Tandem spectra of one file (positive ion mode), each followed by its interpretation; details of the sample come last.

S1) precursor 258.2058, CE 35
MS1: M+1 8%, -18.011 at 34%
240.195=74 C14H26NO2+
212.200=14
170.117=100 C9H16NO2+
152.106=17
125.096=10
124.112=32
107.085=16
97.101=6 C7H13+
88.112=68 C5H14N+
79.054=7
71.085=90 C5H11+
69.070=8 C5H9+
57.070=6 C4H9+
55.054=7 C4H7+
-> Level 3: related to the [M+H]+ ion of 3-hydroxynonanoyl amylamine, CCCCCCC(O)CC(=O)NCCCCC, with +O -H2 (+13.9793 Da). That gives C14H27NO3 ([M+H]+). Treat the relationship as a lead only. tR 2.0 min.

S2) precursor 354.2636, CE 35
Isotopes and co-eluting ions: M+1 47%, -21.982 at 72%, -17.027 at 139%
354.263=6 C20H36NO4+ (precursor)
336.252=7 C20H34NO3+
295.226=100 C18H31O3+
294.242=7 C18H32NO2+
293.210=14 C18H29O3+
277.215=31 C18H29O2+
165.127=8 C11H17O+
151.111=13 C10H15O+
109.101=6 C8H13+
100.075=6 C5H10NO+
95.049=6 C6H7O+
93.069=7 C7H9+
81.070=8 C6H9+
67.054=9 C5H7+
-> The ion is C20H36NO4+. (p = 0.99). tR 1.9 min.

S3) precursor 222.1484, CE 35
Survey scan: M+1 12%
222.148=76 C13H20NO2+ (precursor)
204.138=100 C13H18NO+
186.127=3
176.143=33 C12H18N+
134.096=6 C9H12N+
120.080=13 C8H10N+
119.073=2
118.065=4
110.060=3
107.073=4
106.065=23 C7H8N+
105.070=5 C8H9+
94.065=6 C6H8N+
93.057=32 C6H7N+•
-> The ion is C13H20NO2+. (p = 1.00). tR 2.2 min.

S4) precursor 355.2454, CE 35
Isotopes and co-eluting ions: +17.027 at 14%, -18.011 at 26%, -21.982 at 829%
355.245=100 C18H36NaO5+ (precursor)
319.226=2
301.214=1
295.226=3 C18H31O3+
277.215=1 C18H29O2+
151.111=1 C10H15O+
145.101=1 C11H13+
116.070=1
109.101=1 C8H13+
95.085=2 C7H11+
93.070=1 C7H9+
91.054=1 C7H7+
81.069=1 C6H9+
67.054=1 C5H7+
-> C18H36NaO5+; most likely C18H36O5 as [M+Na]+. No structure assigned. Likely class: Fatty Acyls. This ion alone may not settle the call. (p = 0.92). tR 2.2 min.

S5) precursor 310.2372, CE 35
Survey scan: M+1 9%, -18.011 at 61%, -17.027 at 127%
310.237=100 C18H32NO3+ (precursor)
292.227=61 C18H30NO2+
274.216=2
264.232=5 C17H30NO+
264.195=2
194.154=2
192.138=2
138.127=7 C9H16N+
95.085=2
82.065=3 C5H8N+
81.070=2
80.049=5 C5H6N+
68.049=5 C4H6N+
67.054=3 C5H7+
-> The ion is C18H32NO3+. (p = 0.99). tR 2.1 min.

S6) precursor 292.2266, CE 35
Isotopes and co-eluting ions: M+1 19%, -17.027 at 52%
292.226=100 C18H30NO2+ (precursor)
274.216=37 C18H28NO+
274.180=2
246.221=11 C17H28N+
232.205=1
190.159=1
176.143=4 C12H18N+
163.135=4 C11H17N+•
162.127=1
134.096=2 C9H12N+
121.088=2
120.080=7 C8H10N+
107.073=3
106.065=1
-> The ion is C18H30NO2+. (p = 1.00). tR 2.1 min.

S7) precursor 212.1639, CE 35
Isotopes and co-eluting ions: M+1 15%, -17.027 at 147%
212.164=35 C12H22NO2+ (precursor)
184.169=100 C11H22NO+
156.101=52 C8H14NO2+
124.112=25 C8H14N+
110.096=45 C7H12N+
99.080=21 C6H11O+
88.112=40 C5H14N+
83.085=23 C6H11+
81.070=26 C6H9+
74.096=25 C4H12N+
71.085=91 C5H11+
69.070=68 C5H9+
57.070=67 C4H9+
55.054=43 C4H7+
-> The ion is C12H22NO2+. (p = 1.00). tR 2.1 min.

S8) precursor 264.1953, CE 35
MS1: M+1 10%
264.195=100 C16H26NO2+ (precursor)
246.185=48 C16H24NO+
246.148=2
218.190=13 C15H24N+
204.174=1
176.143=1
163.135=1
162.127=4 C11H16N+
149.120=6 C10H15N+•
148.112=2 C10H14N+
135.104=2
134.096=1
120.080=3 C8H10N+
106.065=10 C7H8N+
-> C16H26NO2+; most likely C16H25NO2 as [M+H]+. No structure assigned. (p = 0.94). tR 2.2 min.
Ranked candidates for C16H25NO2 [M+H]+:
  11-pyridin-4-ylundecanoic acid, O=C(O)CCCCCCCCCCc1ccncc1 (10%)
  11-pyridin-2-ylundecanoic acid, O=C(O)CCCCCCCCCCc1ccccn1 (9%)
  none of these (81%)

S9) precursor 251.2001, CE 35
135.117=11 C10H15+
131.085=11 C10H11+
121.101=18 C9H13+
109.101=23 C8H13+
107.085=24 C8H11+
98.984=13
95.085=44 C7H11+
93.070=34 C7H9+
91.054=10 C7H7+
81.070=65 C6H9+
79.054=20 C6H7+
67.054=62 C5H7+
59.049=100 C3H7O+
55.054=15 C4H7+
-> The ion is C16H27O2+. (p = 1.00). tR 2.1 min.

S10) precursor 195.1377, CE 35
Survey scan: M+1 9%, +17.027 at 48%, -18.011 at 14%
159.116=14 C12H15+
135.116=18 C10H15+
133.101=17 C10H13+
107.085=25 C8H11+
105.069=14 C8H9+
95.085=26 C7H11+
95.049=15 C6H7O+
93.070=56 C7H9+
91.054=38 C7H7+
81.070=100 C6H9+
79.054=47 C6H7+
69.070=20 C5H9+
67.054=77 C5H7+
55.054=29 C4H7+
-> The ion is C12H19O2+. (p = 1.00). tR 2.0 min.

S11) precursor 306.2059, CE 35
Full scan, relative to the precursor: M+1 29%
306.206=100 C18H28NO3+ (precursor)
288.232=10
288.195=98 C18H26NO2+
270.185=7 C18H24NO+
260.200=10 C17H26NO+
242.190=4 C17H24N+
172.112=5 C12H14N+
162.091=5 C10H12NO+
146.096=8 C10H12N+
145.088=5
134.096=9 C9H12N+
131.073=8
130.065=7 C9H8N+
120.080=6 C8H10N+
-> The ion is C18H28NO3+. (p = 1.00). tR 2.1 min.

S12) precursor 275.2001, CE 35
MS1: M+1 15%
275.200=100 C18H27O2+ (precursor)
257.189=20 C18H25O+
159.116=19 C12H15+
147.116=31 C11H15+
145.101=30 C11H13+
133.101=45 C10H13+
131.085=23 C10H11+
119.085=45 C9H11+
105.069=76 C8H9+
95.085=21 C7H11+
93.069=27 C7H9+
91.054=42 C7H7+
81.069=20 C6H9+
67.054=22 C5H7+
-> The ion is C18H27O2+. Likely class: Fatty Acyls. (p = 1.00). tR 2.0 min.

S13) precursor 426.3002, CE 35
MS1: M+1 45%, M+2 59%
408.310=4
380.295=4
261.221=6 C18H29O+
243.210=5 C18H27+
166.086=68 C9H12NO2+
135.116=4
121.101=4
120.080=100 C8H10N+
107.085=4
95.085=4 C7H11+
93.070=4 C7H9+
86.096=3
81.070=5 C6H9+
79.054=3
-> C27H40NO3+; most likely C27H39NO3 as [M+H]+. No structure assigned. (p = 0.96). tR 2.0 min.

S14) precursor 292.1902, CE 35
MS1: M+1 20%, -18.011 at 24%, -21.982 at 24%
292.190=3 C17H26NO3+ (precursor)
274.216=1
274.180=12 C17H24NO2+
148.075=1
135.080=1
125.096=2
122.096=10 C8H12N+
119.085=2
107.085=2
105.069=100 C8H9+
97.101=1
81.069=2
79.054=3
67.054=2
-> C17H26NO3+; most likely C17H25NO3 as [M+H]+. No structure assigned. Likely class: Fatty Acyls. (p = 0.93). tR 2.0 min.
Ranked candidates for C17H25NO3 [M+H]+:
  9-oxo-9-(2-phenylethylamino)nonanoic acid, O=C(O)CCCCCCCC(=O)NCCc1ccccc1 (in silico) (21%)
  9-hydroxy-8-oxo-N-(2-phenylethyl)nonanamide, O=C(CO)CCCCCCC(=O)NCCc1ccccc1 (5%)
  none of these (74%)

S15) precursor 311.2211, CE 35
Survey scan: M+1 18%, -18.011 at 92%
293.211=47 C18H29O3+
275.200=100 C18H27O2+
133.101=21 C10H13+
121.101=28 C9H13+
119.085=22 C9H11+
111.080=75 C7H11O+
107.085=25 C8H11+
95.085=34 C7H11+
93.069=32 C7H9+
83.085=25 C6H11+
81.070=37 C6H9+
79.054=24 C6H7+
69.070=18 C5H9+
67.054=29 C5H7+
-> The ion is C18H31O4+. (p = 1.00). tR 2.0 min.

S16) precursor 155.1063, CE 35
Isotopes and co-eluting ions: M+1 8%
109.101=23 C8H13+
95.085=3
93.070=2
91.054=5 C7H7+
83.085=5 C6H11+
81.070=15 C6H9+
79.054=6 C6H7+
69.070=2
67.054=100 C5H7+
65.038=4
59.049=4 C3H7O+
57.070=3
57.033=4 C3H5O+
55.054=32 C4H7+
-> The ion is C9H15O2+. (p = 1.00). tR 2.2 min.

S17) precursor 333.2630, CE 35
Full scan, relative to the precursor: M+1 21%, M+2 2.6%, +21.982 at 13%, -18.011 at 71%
279.231=100 C18H31O2+
261.221=17 C18H29O+
243.210=9 C18H27+
149.132=10 C11H17+
137.132=9 C10H17+
123.116=14 C9H15+
121.101=8 C9H13+
113.096=10 C7H13O+
109.101=14 C8H13+
95.085=32 C7H11+
85.101=9 C6H13+
81.070=36 C6H9+
69.070=9 C5H9+
67.054=26 C5H7+
-> The ion is C18H37O5+. Likely class: Fatty Acyls. (p = 1.00). tR 2.1 min.

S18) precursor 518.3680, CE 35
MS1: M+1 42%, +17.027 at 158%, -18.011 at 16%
295.226=79 C18H31O3+
277.215=100 C18H29O2+
195.137=19 C12H19O2+
189.112=66 C9H17O4+
173.117=12 C9H17O3+
171.101=30 C9H15O3+
161.132=11 C12H17+
125.096=32 C8H13O+
109.101=13 C8H13+
107.085=14 C8H11+
97.101=28 C7H13+
95.085=16 C7H11+
83.085=11 C6H11+
81.070=13 C6H9+
-> Formula only (level 4): ion C27H52NO8+; adduct uncertain. tR 2.0 min.

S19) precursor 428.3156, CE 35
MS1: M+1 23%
382.310=5
328.191=4
310.201=7
310.180=4
294.206=4 C17H28NO3+
256.169=7 C17H22NO+
238.180=5 C14H24NO2+
166.086=73 C9H12NO2+
124.075=4
120.080=100 C8H10N+
109.101=3
95.085=7 C7H11+
81.070=7 C6H9+
67.054=5 C5H7+
-> C27H42NO3+; most likely C27H41NO3 as [M+H]+. No structure assigned. Likely class: Carboxylic acids and derivatives. (p = 0.93). tR 2.0 min.

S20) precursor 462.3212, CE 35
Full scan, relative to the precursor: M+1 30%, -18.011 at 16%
462.321=100 C27H44NO5+ (precursor)
444.310=11 C27H42NO4+
426.300=2 C27H40NO3+
304.226=1 C19H30NO2+
290.211=1 C18H28NO2+
288.195=1 C18H26NO2+
276.195=2 C17H26NO2+
262.179=1 C16H24NO2+
249.172=3 C15H23NO2+•
232.205=1 C16H26N+
204.174=2 C14H22N+
190.158=2 C13H20N+
177.151=5 C12H19N+•
120.080=1 C8H10N+
-> Precursor ion composition C27H44NO5+; no structure assigned. tR 2.1 min.

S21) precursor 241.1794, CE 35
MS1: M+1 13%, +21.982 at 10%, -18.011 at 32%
181.158=35
163.148=92 C12H19+
123.117=17 C9H15+
121.101=65 C9H13+
109.101=16 C8H13+
107.085=34 C8H11+
95.085=62 C7H11+
93.070=47 C7H9+
83.085=18 C6H11+
81.070=100 C6H9+
79.054=35 C6H7+
67.054=61 C5H7+
57.070=19 C4H9+
55.054=32 C4H7+
-> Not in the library, but it fragments like FA 18:2;O offset by -56.0626 = -C4H8. Formula C14H24O3, [M+H]+. Treat the relationship as a lead only. tR 2.1 min.

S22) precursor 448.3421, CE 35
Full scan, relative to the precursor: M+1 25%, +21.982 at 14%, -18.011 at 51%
448.342=4 C27H46NO4+ (precursor)
430.332=22
430.296=4
412.322=2
412.286=1
384.327=4
166.086=98 C9H12NO2+
149.059=2
131.049=2
120.080=100 C8H10N+
103.054=2
95.085=2
83.085=2
81.070=2
-> The ion is C27H46NO4+. Likely class: Carboxylic acids and derivatives. (p = 1.00). tR 2.0 min.

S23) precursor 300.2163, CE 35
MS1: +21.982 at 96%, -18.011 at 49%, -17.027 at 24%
282.206=100 C16H28NO3+
191.106=51
181.122=46 C11H17O2+
153.127=38 C10H17O+
121.101=52 C9H13+
111.044=85 C6H7O2+
95.085=71 C7H11+
93.069=42 C7H9+
83.085=51 C6H11+
81.070=81 C6H9+
74.096=79 C4H12N+
69.070=74 C5H9+
67.054=70 C5H7+
57.070=45 C4H9+
-> The ion is C16H30NO4+. (p = 1.00). tR 2.0 min.

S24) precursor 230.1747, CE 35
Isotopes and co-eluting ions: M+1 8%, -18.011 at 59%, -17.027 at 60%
212.164=100 C12H22NO2+
184.169=60 C11H22NO+
170.117=14 C9H16NO2+
156.101=40 C8H14NO2+
142.086=13 C7H12NO2+
138.091=21
110.096=16 C7H12N+
99.080=11 C6H11O+
88.112=24 C5H14N+
83.085=8 C6H11+
74.096=17 C4H12N+
71.085=42 C5H11+
69.070=14 C5H9+
57.070=36 C4H9+
-> C12H24NO3+; most likely C12H23NO3 as [M+H]+. No structure assigned. Likely class: Fatty Acyls. (p = 0.99). tR 2.0 min.

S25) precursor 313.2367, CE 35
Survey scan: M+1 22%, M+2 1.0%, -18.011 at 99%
295.226=100 C18H31O3+
277.216=81 C18H29O2+
169.122=29
163.111=19 C11H15O+
141.127=79
109.101=24 C8H13+
107.085=26 C8H11+
99.080=26 C6H11O+
97.101=23 C7H13+
95.085=24 C7H11+
93.069=28 C7H9+
81.070=31 C6H9+
71.085=40 C5H11+
67.054=40 C5H7+
-> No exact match. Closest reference: FA 18:2;O3 ([M+H-H2O]+ 311.2217), shifted by +2.0157 (+H2). Ion formula C18H33O4+. Suggests two more hydrogens (a reduced form). The scaffold is a hypothesis. tR 1.9 min.

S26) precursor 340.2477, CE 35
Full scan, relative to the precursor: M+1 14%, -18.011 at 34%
340.248=6 C19H34NO4+ (precursor)
322.237=12 C19H32NO3+
304.227=8 C19H30NO2+
295.226=100 C18H31O3+
277.216=27 C18H29O2+
151.111=6 C10H15O+
109.101=6 C8H13+
107.085=5 C8H11+
95.085=8 C7H11+
93.069=6 C7H9+
83.085=5 C6H11+
81.070=7 C6H9+
69.070=6 C5H9+
67.054=7 C5H7+
-> The ion is C19H34NO4+. (p = 0.99). tR 2.0 min.

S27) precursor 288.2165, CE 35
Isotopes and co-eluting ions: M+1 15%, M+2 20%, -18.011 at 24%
270.206=77 C15H28NO3+
252.195=91 C15H26NO2+
183.101=32
173.117=86 C9H17O3+
165.091=35
155.106=83 C9H15O2+
137.096=47 C9H13O+
119.085=50 C9H11+
109.101=100 C8H13+
91.054=28 C7H7+
88.112=80 C5H14N+
71.085=34 C5H11+
69.070=27 C5H9+
67.054=61 C5H7+
-> The ion is C15H30NO4+. (p = 1.00). tR 2.0 min.

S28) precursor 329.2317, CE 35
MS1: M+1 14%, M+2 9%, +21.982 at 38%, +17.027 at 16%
293.210=96 C18H29O3+
275.200=86 C18H27O2+
121.101=45 C9H13+
119.085=38 C9H11+
109.101=39 C8H13+
107.085=38 C8H11+
98.984=95
95.085=100 C7H11+
93.069=69 C7H9+
83.085=42 C6H11+
81.070=77 C6H9+
79.054=48 C6H7+
69.070=37 C5H9+
67.054=60 C5H7+
-> The ion is C18H33O5+. (p = 1.00). tR 1.9 min.

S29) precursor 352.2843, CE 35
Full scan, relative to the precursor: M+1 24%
334.237=30
334.029=7
316.226=15
245.226=11 C18H29+
123.116=8 C9H15+
109.101=15 C8H13+
107.085=7 C8H11+
105.070=8 C8H9+
95.085=26 C7H11+
93.070=10 C7H9+
90.055=100 C3H8NO2+
81.070=33 C6H9+
69.070=10 C5H9+
67.054=23 C5H7+
-> C21H37NO3, [M+H]+: FA 18:2 amide of alanine or an isomer (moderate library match). tR 2.1 min.

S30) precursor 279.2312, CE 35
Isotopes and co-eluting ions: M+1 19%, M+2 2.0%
279.231=52 C18H31O2+ (precursor)
137.132=11 C10H17+
135.116=9 C10H15+
123.116=14 C9H15+
121.101=10 C9H13+
109.101=23 C8H13+
107.085=12 C8H11+
95.085=75 C7H11+
93.069=18 C7H9+
91.054=8 C7H7+
81.069=100 C6H9+
79.054=15 C6H7+
69.070=13 C5H9+
67.054=78 C5H7+
-> The ion is C18H31O2+. Likely class: Fatty Acyls. (p = 1.00). tR 2.1 min.

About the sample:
Species: Homo sapiens
Acquired on: Obitrap ID-X Tribrid
Study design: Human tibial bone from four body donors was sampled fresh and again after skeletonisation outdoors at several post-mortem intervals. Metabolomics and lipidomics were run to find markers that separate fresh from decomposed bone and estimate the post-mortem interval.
Clinical group: deceased body donor
Material: tibial bone
Time: 872 days post-mortem
Method: HILIC, positive ESI, metabolomics
Decomposition stage: Skeletonised
Title: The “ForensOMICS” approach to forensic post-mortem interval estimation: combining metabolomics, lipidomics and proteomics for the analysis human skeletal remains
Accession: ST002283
